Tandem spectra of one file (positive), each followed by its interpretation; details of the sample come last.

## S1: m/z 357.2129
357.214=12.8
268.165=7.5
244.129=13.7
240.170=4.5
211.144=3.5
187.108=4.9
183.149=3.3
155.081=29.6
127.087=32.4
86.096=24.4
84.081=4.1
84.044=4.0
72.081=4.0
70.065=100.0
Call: Ion C16H29N4O5+, likely [M+H]+ of C16H28N4O5; structure open. Confidence 0.97. RT 202 s.
Ranked candidates for C16H28N4O5 [M+H]+: CCC(C)C(NC(=O)CNC(=O)C1CCCN1)C(=O)NC(C)C(=O)O (in silico) (0.08); CC(C)CC(NC(=O)CNC(=O)C1CCCN1)C(=O)NC(C)C(=O)O (in silico) (0.03); other (0.89)
Peak assignments: 70.065: C4H8N+; 84.081: C5H10N+; 86.096: C5H12N+; 127.087: C6H11N2O+; 155.081: C7H11N2O2+; 187.108: C8H15N2O3+; 240.170: C12H22N3O2+; 244.129: C10H18N3O4+; 268.165: C13H22N3O3+ (loss of C3H7NO2); 357.214: C16H29N4O5+ (precursor)

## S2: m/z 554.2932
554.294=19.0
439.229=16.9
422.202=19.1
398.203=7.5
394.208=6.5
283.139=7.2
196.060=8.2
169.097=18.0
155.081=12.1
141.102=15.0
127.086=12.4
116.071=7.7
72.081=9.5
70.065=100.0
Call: Ion C24H40N7O8+, likely [M+H]+ of C24H39N7O8; structure open. Confidence 0.92. RT 195 s.
Peak assignments: 70.065: C4H8N+; 72.081: C4H10N+; 116.071: C5H10NO2+; 127.086: C6H11N2O+; 141.102: C7H13N2O+; 155.081: C7H11N2O2+; 169.097: C8H13N2O2+; 196.060: C9H10NO4+; 394.208: C18H28N5O5+; 398.203: C17H28N5O6+; 422.202: C19H28N5O6+; 439.229: C19H31N6O6+; 554.294: C24H40N7O8+ (precursor)

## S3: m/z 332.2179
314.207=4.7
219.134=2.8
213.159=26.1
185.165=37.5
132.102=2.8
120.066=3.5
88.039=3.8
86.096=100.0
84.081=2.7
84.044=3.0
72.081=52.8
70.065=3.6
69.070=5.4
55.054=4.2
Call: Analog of H-Leu-Ile-OH (CCC(C)C(NC(=O)C(N)CC(C)C)C(=O)O); mass difference +87.0320, +C3H5NO2. Formula C15H29N3O5, [M+H]+. The scaffold is a hypothesis. RT 185 s.
Peak assignments: 55.054: C4H7+; 69.070: C5H9+; 70.065: C4H8N+; 72.081: C4H10N+; 84.081: C5H10N+; 86.096: C5H12N+; 132.102: C6H14NO2+; 185.165: C10H21N2O+; 219.134: C9H19N2O4+

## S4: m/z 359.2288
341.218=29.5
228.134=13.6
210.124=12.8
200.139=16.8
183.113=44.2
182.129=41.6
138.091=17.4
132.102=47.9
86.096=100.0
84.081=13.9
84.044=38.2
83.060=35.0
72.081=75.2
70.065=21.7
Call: Ion C16H31N4O5+, likely [M+H]+ of C16H30N4O5; structure open. Confidence 0.98. RT 214 s.
Peak assignments: 70.065: C4H8N+; 72.081: C4H10N+; 83.060: C4H7N2+; 84.044: C4H6NO+; 84.081: C5H10N+; 86.096: C5H12N+; 132.102: C6H14NO2+; 138.091: C8H12NO+; 182.129: C9H16N3O+; 183.113: C9H15N2O2+; 200.139: C9H18N3O2+; 210.124: C10H16N3O2+; 228.134: C10H18N3O3+; 341.218: C16H29N4O4+ (loss of H2O)

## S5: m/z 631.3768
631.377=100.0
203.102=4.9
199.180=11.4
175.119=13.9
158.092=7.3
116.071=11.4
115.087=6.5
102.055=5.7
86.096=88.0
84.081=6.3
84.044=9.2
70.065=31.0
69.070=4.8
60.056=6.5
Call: Composition C27H51N8O9+; not identified further. Confidence 0.94. RT 193 s.
Peak assignments: 69.070: C5H9+; 70.065: C4H8N+; 84.044: C4H6NO+; 84.081: C5H10N+; 86.096: C5H12N+; 102.055: C4H8NO2+; 115.087: C5H11N2O+; 116.071: C5H10NO2+; 158.092: C6H12N3O2+; 175.119: C6H15N4O2+; 199.180: C11H23N2O+; 203.102: C8H15N2O4+; 631.377: C27H51N8O9+ (precursor)

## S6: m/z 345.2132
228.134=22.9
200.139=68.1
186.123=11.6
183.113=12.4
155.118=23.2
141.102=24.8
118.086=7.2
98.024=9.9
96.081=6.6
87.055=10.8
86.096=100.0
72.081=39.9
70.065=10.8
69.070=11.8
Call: Ion C15H29N4O5+, likely [M+H]+ of C15H28N4O5; structure open. Confidence 0.95. RT 213 s.
Ranked candidates for C15H28N4O5 [M+H]+: Asn-Val-Ile, CCC(C)C(NC(=O)C(NC(=O)C(N)CC(N)=O)C(C)C)C(=O)O (0.11); Asn-Val-Leu, CC(C)CC(NC(=O)C(NC(=O)C(N)CC(N)=O)C(C)C)C(=O)O (0.05); other (0.84)
Peak assignments: 69.070: C5H9+; 70.065: C4H8N+; 72.081: C4H10N+; 86.096: C5H12N+; 87.055: C3H7N2O+; 96.081: C6H10N+; 98.024: C4H4NO2+; 118.086: C5H12NO2+; 141.102: C7H13N2O+; 155.118: C8H15N2O+; 183.113: C9H15N2O2+; 186.123: C8H16N3O2+; 200.139: C9H18N3O2+; 228.134: C10H18N3O3+

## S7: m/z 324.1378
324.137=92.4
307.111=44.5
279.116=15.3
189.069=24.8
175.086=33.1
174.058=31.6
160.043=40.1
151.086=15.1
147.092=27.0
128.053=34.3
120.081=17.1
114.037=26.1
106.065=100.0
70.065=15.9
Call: Composition C15H22N3O3S+; not identified further. Confidence 1.00. RT 194 s.
Peak assignments: 70.065: C4H8N+; 106.065: C7H8N+; 114.037: C5H8NS+; 120.081: C8H10N+; 128.053: C6H10NS+; 147.092: C9H11N2+; 151.086: C8H11N2O+; 160.043: C6H10NO2S+; 174.058: C7H12NO2S+; 175.086: C10H11N2O+; 189.069: C7H13N2O2S+; 279.116: C14H19N2O2S+ (loss of CH3NO); 307.111: C15H19N2O3S+ (loss of NH3); 324.137: C15H22N3O3S+ (precursor)

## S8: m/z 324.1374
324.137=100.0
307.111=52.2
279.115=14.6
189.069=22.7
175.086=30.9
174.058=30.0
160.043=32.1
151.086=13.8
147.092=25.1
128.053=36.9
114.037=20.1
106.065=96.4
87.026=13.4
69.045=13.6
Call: Composition C15H22N3O3S+; not identified further. Confidence 1.00. RT 211 s.
Peak assignments: 69.045: C3H5N2+; 87.026: C4H7S+; 106.065: C7H8N+; 114.037: C5H8NS+; 128.053: C6H10NS+; 147.092: C9H11N2+; 151.086: C8H11N2O+; 160.043: C6H10NO2S+; 174.058: C7H12NO2S+; 175.086: C10H11N2O+; 189.069: C7H13N2O2S+; 279.115: C14H19N2O2S+ (loss of CH3NO); 307.111: C15H19N2O3S+ (loss of NH3); 324.137: C15H22N3O3S+ (precursor)

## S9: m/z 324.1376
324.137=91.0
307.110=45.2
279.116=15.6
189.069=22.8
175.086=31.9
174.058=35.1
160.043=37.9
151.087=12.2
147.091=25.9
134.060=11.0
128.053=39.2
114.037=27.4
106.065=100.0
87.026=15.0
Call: Composition C15H22N3O3S+; not identified further. Confidence 1.00. RT 201 s.
Peak assignments: 87.026: C4H7S+; 106.065: C7H8N+; 114.037: C5H8NS+; 128.053: C6H10NS+; 134.060: C8H8NO+; 147.091: C9H11N2+; 151.087: C8H11N2O+; 160.043: C6H10NO2S+; 174.058: C7H12NO2S+; 175.086: C10H11N2O+; 189.069: C7H13N2O2S+; 279.116: C14H19N2O2S+ (loss of CH3NO); 307.110: C15H19N2O3S+ (loss of NH3); 324.137: C15H22N3O3S+ (precursor)

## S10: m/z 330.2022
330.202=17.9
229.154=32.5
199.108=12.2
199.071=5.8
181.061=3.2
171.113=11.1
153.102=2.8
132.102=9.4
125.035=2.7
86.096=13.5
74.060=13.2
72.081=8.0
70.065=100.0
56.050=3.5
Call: Ion C15H28N3O5+, likely [M+H]+ of C15H27N3O5; structure open. Confidence 0.98. RT 218 s.
Ranked candidates for C15H27N3O5 [M+H]+: Thr-Pro-Ile, CCC(C)C(NC(=O)C1CCCN1C(=O)C(N)C(C)O)C(=O)O (0.50); Thr-Pro-Leu, CC(C)CC(NC(=O)C1CCCN1C(=O)C(N)C(C)O)C(=O)O (0.09); other (0.41)
Peak assignments: 70.065: C4H8N+; 72.081: C4H10N+; 74.060: C3H8NO+; 86.096: C5H12N+; 132.102: C6H14NO2+; 171.113: C8H15N2O2+; 199.071: C8H11N2O4+; 199.108: C9H15N2O3+; 229.154: C11H21N2O3+; 330.202: C15H28N3O5+ (precursor)

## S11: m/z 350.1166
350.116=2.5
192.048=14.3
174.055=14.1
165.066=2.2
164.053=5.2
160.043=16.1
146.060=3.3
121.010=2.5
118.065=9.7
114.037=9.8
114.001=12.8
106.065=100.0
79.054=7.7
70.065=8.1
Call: Ampicillin, C16H19N3O4S, [M+H]+, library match (level 2). SMILES CC1(C)SC2C(NC(=O)C(N)c3ccccc3)C(=O)N2C1C(=O)O. RT 217 s.
Peak assignments: 70.065: C4H8N+; 79.054: C6H7+ from *c1ccccc1; 106.065: C7H8N+ from *C(N)c1ccccc1; 114.001: C4H4NOS+; 114.037: C5H8NS+; 118.065: C8H8N+; 121.010: C7H5S+; 146.060: C9H8NO+; 160.043: C6H10NO2S+; 164.053: C9H10NS+; 165.066: C8H9N2O2+; 174.055: C10H8NO2+; 192.048: C10H10NOS+; 350.116: C16H20N3O4S+ (precursor)

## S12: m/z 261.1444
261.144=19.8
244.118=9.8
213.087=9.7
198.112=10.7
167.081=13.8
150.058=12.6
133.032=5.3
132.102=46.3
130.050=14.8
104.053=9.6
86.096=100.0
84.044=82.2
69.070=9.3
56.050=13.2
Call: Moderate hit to gamma-Glutamylleucine, CC(C)CC(N=C(O)CCC(N)C(=O)O)C(=O)O; C11H20N2O5 as [M+H]+. The formula is firmer than the structure. RT 190 s.
Peak assignments: 56.050: C3H6N+; 84.044: C4H6NO+; 86.096: C5H12N+; 130.050: C5H8NO3+; 132.102: C6H14NO2+; 198.112: C10H16NO3+ (loss of CH5NO2); 244.118: C11H18NO5+ (loss of NH3); 261.144: C11H21N2O5+ (precursor)

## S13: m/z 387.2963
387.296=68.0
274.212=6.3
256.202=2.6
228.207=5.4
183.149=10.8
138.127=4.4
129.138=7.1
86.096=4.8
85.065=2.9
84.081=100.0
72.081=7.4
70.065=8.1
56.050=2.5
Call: Ion C19H39N4O4+, likely [M+H]+ of C19H38N4O4; structure open. Confidence 0.97. RT 189 s.
Peak assignments: 70.065: C4H8N+; 72.081: C4H10N+; 84.081: C5H10N+; 86.096: C5H12N+; 129.138: C7H17N2+; 138.127: C9H16N+; 183.149: C10H19N2O+; 228.207: C12H26N3O+; 274.212: C13H28N3O3+; 387.296: C19H39N4O4+ (precursor)

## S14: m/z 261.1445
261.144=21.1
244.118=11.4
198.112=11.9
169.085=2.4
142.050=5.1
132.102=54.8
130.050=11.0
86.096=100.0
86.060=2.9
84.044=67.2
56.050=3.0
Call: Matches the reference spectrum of gamma-Glutamylleucine. Formula C11H20N2O5, ion [M+H]+, structure NC(CCC(O)=NC(CC(C)C)C(=O)O)C(=O)O. Regioisomers cannot be ruled out by MS2. RT 198 s.
Peak assignments: 56.050: C3H6N+; 84.044: C4H6NO+; 86.060: C4H8NO+; 86.096: C5H12N+; 130.050: C5H8NO3+; 132.102: C6H14NO2+; 142.050: C6H8NO3+; 169.085: C9H13O3+ (loss of C2H8N2O2); 198.112: C10H16NO3+ (loss of CH5NO2); 244.118: C11H18NO5+ (loss of NH3); 261.144: C11H21N2O5+ (precursor)

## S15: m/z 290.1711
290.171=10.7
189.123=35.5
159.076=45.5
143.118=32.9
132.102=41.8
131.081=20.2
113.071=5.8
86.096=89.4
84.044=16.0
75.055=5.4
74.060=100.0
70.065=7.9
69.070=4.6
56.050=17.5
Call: Ion C12H24N3O5+, likely [M+H]+ of C12H23N3O5; structure open. Confidence 0.99. RT 190 s.
Ranked candidates for C12H23N3O5 [M+H]+: Thr-Gly-Leu, CC(C)CC(NC(=O)CNC(=O)C(N)C(C)O)C(=O)O (0.29); Thr-Gly-Ile, CCC(C)C(NC(=O)CNC(=O)C(N)C(C)O)C(=O)O (0.13); other (0.58)
Peak assignments: 56.050: C3H6N+; 69.070: C5H9+; 70.065: C4H8N+; 74.060: C3H8NO+; 75.055: C2H7N2O+; 84.044: C4H6NO+; 86.096: C5H12N+; 113.071: C5H9N2O+; 131.081: C5H11N2O2+; 132.102: C6H14NO2+; 143.118: C7H15N2O+; 159.076: C6H11N2O3+; 189.123: C8H17N2O3+; 290.171: C12H24N3O5+ (precursor)

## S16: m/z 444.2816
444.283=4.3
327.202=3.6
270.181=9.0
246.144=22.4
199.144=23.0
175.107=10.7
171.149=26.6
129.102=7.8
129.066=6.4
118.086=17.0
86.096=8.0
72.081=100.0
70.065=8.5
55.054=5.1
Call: Ion C20H38N5O6+, likely [M+H]+ of C20H37N5O6; structure open. Confidence 0.99. RT 214 s.
Ranked candidates for C20H37N5O6 [M+H]+: CC(NC(=O)C(NC(=O)C(N)C(C)C)C(C)C)C(=O)NCC(=O)NC(C(=O)O)C(C)C (in silico) (0.21); other (0.79)
Peak assignments: 55.054: C4H7+; 70.065: C4H8N+; 72.081: C4H10N+; 86.096: C5H12N+; 118.086: C5H12NO2+; 129.066: C5H9N2O2+; 129.102: C6H13N2O+; 171.149: C9H19N2O+; 175.107: C7H15N2O3+; 199.144: C10H19N2O2+; 246.144: C10H20N3O4+; 270.181: C13H24N3O3+; 444.283: C20H38N5O6+ (precursor)

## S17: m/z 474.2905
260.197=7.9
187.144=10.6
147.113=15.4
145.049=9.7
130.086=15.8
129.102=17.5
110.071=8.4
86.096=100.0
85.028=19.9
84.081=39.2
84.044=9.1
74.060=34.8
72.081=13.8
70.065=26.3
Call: Composition C21H40N5O7+; not identified further. Confidence 0.97. RT 204 s.
Peak assignments: 70.065: C4H8N+; 72.081: C4H10N+; 74.060: C3H8NO+; 84.044: C4H6NO+; 84.081: C5H10N+; 85.028: C4H5O2+; 86.096: C5H12N+; 110.071: C5H8N3+; 129.102: C6H13N2O+; 130.086: C6H12NO2+; 145.049: C6H9O4+; 147.113: C6H15N2O2+; 187.144: C9H19N2O2+; 260.197: C12H26N3O3+

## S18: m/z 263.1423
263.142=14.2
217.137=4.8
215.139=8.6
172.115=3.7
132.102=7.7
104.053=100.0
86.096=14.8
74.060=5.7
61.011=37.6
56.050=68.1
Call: Ion C11H23N2O3S+, likely [M+H]+ of C11H22N2O3S; structure open. Confidence 1.00. RT 206 s.
Ranked candidates for C11H22N2O3S [M+H]+: methionylisoleucine, CCC(C)C(NC(=O)C(N)CCSC)C(=O)O (0.42); Met-Leu, CSCCC(N)C(=O)NC(CC(C)C)C(=O)O (0.17); other (0.41)
Peak assignments: 56.050: C3H6N+; 61.011: C2H5S+; 74.060: C3H8NO+; 86.096: C5H12N+; 104.053: C4H10NS+; 132.102: C6H14NO2+; 215.139: C10H19N2O3+ (loss of CH4S); 217.137: C10H21N2OS+ (loss of CH2O2); 263.142: C11H23N2O3S+ (precursor)

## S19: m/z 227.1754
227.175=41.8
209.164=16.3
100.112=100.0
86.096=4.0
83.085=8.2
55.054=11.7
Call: Composition C12H23N2O2+; not identified further. Confidence 1.00. RT 208 s.
Peak assignments: 55.054: C4H7+; 83.085: C6H11+; 100.112: C6H14N+; 209.164: C12H21N2O+ (loss of H2O); 227.175: C12H23N2O2+ (precursor)

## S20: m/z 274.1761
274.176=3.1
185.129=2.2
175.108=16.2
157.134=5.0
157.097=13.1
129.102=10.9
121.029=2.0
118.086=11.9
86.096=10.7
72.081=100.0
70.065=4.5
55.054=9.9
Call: Ion C12H24N3O4+, likely [M+H]+ of C12H23N3O4; structure open. Confidence 0.98. RT 197 s.
Ranked candidates for C12H23N3O4 [M+H]+: Val-Gly-Val, CC(C)C(N)C(=O)NCC(=O)NC(C(=O)O)C(C)C (0.39); Gly-Val-Val, CC(C)C(NC(=O)C(NC(=O)CN)C(C)C)C(=O)O (0.04); other (0.57)
Peak assignments: 55.054: C4H7+; 70.065: C4H8N+; 72.081: C4H10N+; 86.096: C5H12N+; 118.086: C5H12NO2+; 129.102: C6H13N2O+; 157.097: C7H13N2O2+; 157.134: C8H17N2O+; 175.108: C7H15N2O3+ (loss of C5H9NO); 274.176: C12H24N3O4+ (precursor)

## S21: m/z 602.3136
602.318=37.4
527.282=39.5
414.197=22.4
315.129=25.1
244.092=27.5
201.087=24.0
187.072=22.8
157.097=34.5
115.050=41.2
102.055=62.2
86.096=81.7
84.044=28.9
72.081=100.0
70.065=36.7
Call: Ion C25H44N7O10+, likely [M+H]+ of C25H43N7O10; structure open. Likely class: Polypeptides. Confidence 0.98. RT 208 s.
Peak assignments: 70.065: C4H8N+; 72.081: C4H10N+; 84.044: C4H6NO+; 86.096: C5H12N+; 102.055: C4H8NO2+; 115.050: C4H7N2O2+; 157.097: C7H13N2O2+; 201.087: C8H13N2O4+; 244.092: C9H14N3O5+; 414.197: C17H28N5O7+; 527.282: C23H39N6O8+ (loss of C2H5NO2); 602.318: C25H44N7O10+ (precursor)

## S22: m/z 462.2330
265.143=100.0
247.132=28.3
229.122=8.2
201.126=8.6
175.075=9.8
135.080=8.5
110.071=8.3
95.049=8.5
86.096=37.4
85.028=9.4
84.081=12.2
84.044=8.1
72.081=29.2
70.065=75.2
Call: Composition C21H36NO10+; not identified further. Confidence 0.92. RT 207 s.
Peak assignments: 85.028: C4H5O2+; 95.049: C6H7O+; 135.080: C9H11O+; 175.075: C11H11O2+; 229.122: C15H17O2+; 247.132: C15H19O3+; 265.143: C15H21O4+

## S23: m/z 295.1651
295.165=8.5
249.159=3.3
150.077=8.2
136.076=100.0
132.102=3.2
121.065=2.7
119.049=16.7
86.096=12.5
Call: H-Tyr-Leu-OH, CC(C)CC(NC(=O)C(N)Cc1ccc(O)cc1)C(=O)O or a close isomer (C15H22N2O4, [M+H]+). Likely class: Carboxylic acids and derivatives. Confidence 0.92. RT 200 s.
Ranked candidates for C15H22N2O4 [M+H]+: H-Tyr-Leu-OH, CC(C)CC(NC(=O)C(N)Cc1ccc(O)cc1)C(=O)O (0.39); H-Tyr-Ile-OH, CCC(C)C(NC(=O)C(N)Cc1ccc(O)cc1)C(=O)O (0.09); other (0.52)
Peak assignments: 86.096: C5H12N+; 119.049: C8H7O+; 136.076: C8H10NO+; 295.165: C15H23N2O4+ (precursor)

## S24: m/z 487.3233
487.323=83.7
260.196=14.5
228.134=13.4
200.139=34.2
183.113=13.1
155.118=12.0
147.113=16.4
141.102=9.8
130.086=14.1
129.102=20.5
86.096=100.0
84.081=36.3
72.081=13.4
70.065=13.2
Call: Ion C22H43N6O6+, likely [M+H]+ of C22H42N6O6; structure open. Confidence 0.99. RT 202 s.
Peak assignments: 70.065: C4H8N+; 72.081: C4H10N+; 84.081: C5H10N+; 86.096: C5H12N+; 129.102: C6H13N2O+; 130.086: C6H12NO2+; 141.102: C7H13N2O+; 147.113: C6H15N2O2+; 155.118: C8H15N2O+; 183.113: C9H15N2O2+; 200.139: C9H18N3O2+; 228.134: C10H18N3O3+; 260.196: C12H26N3O3+; 487.323: C22H43N6O6+ (precursor)

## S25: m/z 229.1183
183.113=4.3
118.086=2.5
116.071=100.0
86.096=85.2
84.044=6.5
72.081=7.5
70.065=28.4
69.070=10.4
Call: Ion C10H17N2O4+, likely [M+H]+ of C10H16N2O4; structure open. Confidence 0.90. RT 186 s.
Ranked candidates for C10H16N2O4 [M+H]+: Pyroglutamylvaline, CC(C)C(NC(=O)C1CCC(=O)N1)C(=O)O (0.24); Hydroxyprolyl-Proline, O=C(O)C1CCCN1C(=O)C1CC(O)CN1 (0.03); CC(C)C(N)C(=O)N1C(=O)CCC1C(=O)O (0.03); other (0.70)
Peak assignments: 69.070: C5H9+; 70.065: C4H8N+; 72.081: C4H10N+; 84.044: C4H6NO+; 86.096: C5H12N+; 116.071: C5H10NO2+; 183.113: C9H15N2O2+ (loss of CH2O2)

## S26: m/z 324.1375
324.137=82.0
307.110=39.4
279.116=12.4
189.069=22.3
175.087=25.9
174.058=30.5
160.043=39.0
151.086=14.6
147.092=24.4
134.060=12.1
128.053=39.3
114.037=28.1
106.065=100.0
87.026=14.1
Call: Composition C15H22N3O3S+; not identified further. Likely class: Carboxylic acids and derivatives. Confidence 1.00. RT 208 s.
Peak assignments: 87.026: C4H7S+; 106.065: C7H8N+; 114.037: C5H8NS+; 128.053: C6H10NS+; 134.060: C8H8NO+; 147.092: C9H11N2+; 151.086: C8H11N2O+; 160.043: C6H10NO2S+; 174.058: C7H12NO2S+; 175.087: C10H11N2O+; 189.069: C7H13N2O2S+; 279.116: C14H19N2O2S+ (loss of CH3NO); 307.110: C15H19N2O3S+ (loss of NH3); 324.137: C15H22N3O3S+ (precursor)

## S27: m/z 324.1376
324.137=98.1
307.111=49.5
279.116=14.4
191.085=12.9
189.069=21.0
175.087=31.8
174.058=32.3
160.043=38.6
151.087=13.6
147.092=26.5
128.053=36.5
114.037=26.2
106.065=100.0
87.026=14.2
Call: Composition C15H22N3O3S+; not identified further. Confidence 1.00. RT 197 s.
Peak assignments: 87.026: C4H7S+; 106.065: C7H8N+; 114.037: C5H8NS+; 128.053: C6H10NS+; 147.092: C9H11N2+; 151.087: C8H11N2O+; 160.043: C6H10NO2S+; 174.058: C7H12NO2S+; 175.087: C10H11N2O+; 189.069: C7H13N2O2S+; 191.085: C7H15N2O2S+; 279.116: C14H19N2O2S+ (loss of CH3NO); 307.111: C15H19N2O3S+ (loss of NH3); 324.137: C15H22N3O3S+ (precursor)

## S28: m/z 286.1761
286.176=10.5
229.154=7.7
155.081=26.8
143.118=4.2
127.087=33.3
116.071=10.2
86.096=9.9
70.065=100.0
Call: Ion C13H24N3O4+, likely [M+H]+ of C13H23N3O4; structure open. Confidence 1.00. RT 206 s.
Ranked candidates for C13H23N3O4 [M+H]+: Gly-Pro-Ile, CCC(C)C(NC(=O)C1CCCN1C(=O)CN)C(=O)O (0.16); Gly-Pro-Leu, CC(C)CC(NC(=O)C1CCCN1C(=O)CN)C(=O)O (0.10); other (0.74)
Peak assignments: 70.065: C4H8N+; 86.096: C5H12N+; 116.071: C5H10NO2+; 127.087: C6H11N2O+; 143.118: C7H15N2O+; 155.081: C7H11N2O2+; 229.154: C11H21N2O3+ (loss of C2H3NO); 286.176: C13H24N3O4+ (precursor)

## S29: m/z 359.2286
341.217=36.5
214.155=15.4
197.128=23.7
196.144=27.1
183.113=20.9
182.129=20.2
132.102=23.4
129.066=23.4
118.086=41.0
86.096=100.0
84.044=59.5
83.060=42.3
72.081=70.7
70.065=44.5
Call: Ion C16H31N4O5+, likely [M+H]+ of C16H30N4O5; structure open. Confidence 1.00. RT 210 s.
Ranked candidates for C16H30N4O5 [M+H]+: Gln-Ile-Val, CCC(C)C(NC(=O)C(N)CCC(N)=O)C(=O)NC(C(=O)O)C(C)C (0.25); Gln-Leu-Val, CC(C)CC(NC(=O)C(N)CCC(N)=O)C(=O)NC(C(=O)O)C(C)C (0.06); Gln-Val-Ile, CCC(C)C(NC(=O)C(NC(=O)C(N)CCC(N)=O)C(C)C)C(=O)O (0.04); other (0.65)
Peak assignments: 70.065: C4H8N+; 72.081: C4H10N+; 83.060: C4H7N2+; 84.044: C4H6NO+; 86.096: C5H12N+; 118.086: C5H12NO2+; 129.066: C5H9N2O2+; 132.102: C6H14NO2+; 182.129: C9H16N3O+; 183.113: C9H15N2O2+; 196.144: C10H18N3O+; 197.128: C10H17N2O2+; 214.155: C10H20N3O2+; 341.217: C16H29N4O4+ (loss of H2O)

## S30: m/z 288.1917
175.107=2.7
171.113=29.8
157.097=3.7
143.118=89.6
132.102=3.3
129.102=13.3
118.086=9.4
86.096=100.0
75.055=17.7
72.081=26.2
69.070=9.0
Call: Ion C13H26N3O4+, likely [M+H]+ of C13H25N3O4; structure open. Confidence 1.00. RT 215 s.
Ranked candidates for C13H25N3O4 [M+H]+: Gly-Ile-Val, CCC(C)C(NC(=O)CN)C(=O)NC(C(=O)O)C(C)C (0.23); Gly-Leu-Val, CC(C)CC(NC(=O)CN)C(=O)NC(C(=O)O)C(C)C (0.07); other (0.70)
Peak assignments: 69.070: C5H9+; 72.081: C4H10N+; 75.055: C2H7N2O+; 86.096: C5H12N+; 118.086: C5H12NO2+; 129.102: C6H13N2O+; 143.118: C7H15N2O+; 171.113: C8H15N2O2+

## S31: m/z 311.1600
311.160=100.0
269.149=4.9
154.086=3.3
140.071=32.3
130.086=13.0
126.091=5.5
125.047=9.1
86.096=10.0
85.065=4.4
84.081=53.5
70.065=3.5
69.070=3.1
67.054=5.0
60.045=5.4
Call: Ion C15H23N2O5+, likely [M+H]+ of C15H22N2O5; structure open. Confidence 0.98. RT 188 s.
Ranked candidates for C15H22N2O5 [M+H]+: COc1cn(CCCCC(NC(C)=O)C(=O)O)c(C)cc1=O (in silico) (0.07); CCc1c(O)c(=O)ccn1CCCCC(NC(C)=O)C(=O)O (in silico) (0.03); other (0.90)
Peak assignments: 60.045: C2H6NO+; 67.054: C5H7+; 69.070: C5H9+; 70.065: C4H8N+; 84.081: C5H10N+; 85.065: C5H9O+; 86.096: C5H12N+; 125.047: C6H7NO2+•; 126.091: C7H12NO+; 130.086: C6H12NO2+; 140.071: C7H10NO2+; 154.086: C8H12NO2+; 269.149: C13H21N2O4+ (loss of C2H2O); 311.160: C15H23N2O5+ (precursor)

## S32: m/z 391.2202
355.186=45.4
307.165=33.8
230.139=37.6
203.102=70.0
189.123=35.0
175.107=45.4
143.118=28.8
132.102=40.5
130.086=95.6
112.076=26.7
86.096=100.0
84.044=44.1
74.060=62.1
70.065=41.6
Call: Ion C16H31N4O7+, likely [M+H]+ of C16H30N4O7; structure open. Confidence 0.93. RT 195 s.
Ranked candidates for C16H30N4O7 [M+H]+: CCC(C)C(NC(=O)CNC(=O)C(NC(=O)C(N)C(C)O)C(C)O)C(=O)O (in silico) (0.05); CC(C)CC(NC(=O)CNC(=O)C(NC(=O)C(N)C(C)O)C(C)O)C(=O)O (in silico) (0.05); other (0.90)
Peak assignments: 70.065: C4H8N+; 74.060: C3H8NO+; 84.044: C4H6NO+; 86.096: C5H12N+; 112.076: C6H10NO+; 130.086: C6H12NO2+; 132.102: C6H14NO2+; 143.118: C7H15N2O+; 175.107: C7H15N2O3+; 189.123: C8H17N2O3+; 203.102: C8H15N2O4+; 230.139: C11H20NO4+

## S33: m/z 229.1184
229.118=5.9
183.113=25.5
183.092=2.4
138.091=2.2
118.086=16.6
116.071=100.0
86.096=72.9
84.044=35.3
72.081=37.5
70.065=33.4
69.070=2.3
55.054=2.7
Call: Ion C10H17N2O4+, likely [M+H]+ of C10H16N2O4; structure open. Confidence 0.90. RT 193 s.
Ranked candidates for C10H16N2O4 [M+H]+: Pyroglutamylvaline, CC(C)C(NC(=O)C1CCC(=O)N1)C(=O)O (0.24); Hydroxyprolyl-Proline, O=C(O)C1CCCN1C(=O)C1CC(O)CN1 (0.03); CC(C)C(N)C(=O)N1C(=O)CCC1C(=O)O (0.03); other (0.70)
Peak assignments: 70.065: C4H8N+; 72.081: C4H10N+; 84.044: C4H6NO+; 86.096: C5H12N+; 116.071: C5H10NO2+; 118.086: C5H12NO2+; 183.113: C9H15N2O2+ (loss of CH2O2); 229.118: C10H17N2O4+ (precursor)

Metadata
Organism or sample type: Mus musculus
MS platform: Q Exactive
Material: cecum
Extract: 70% methanol
Study: BAAT knockout mouse metabolome
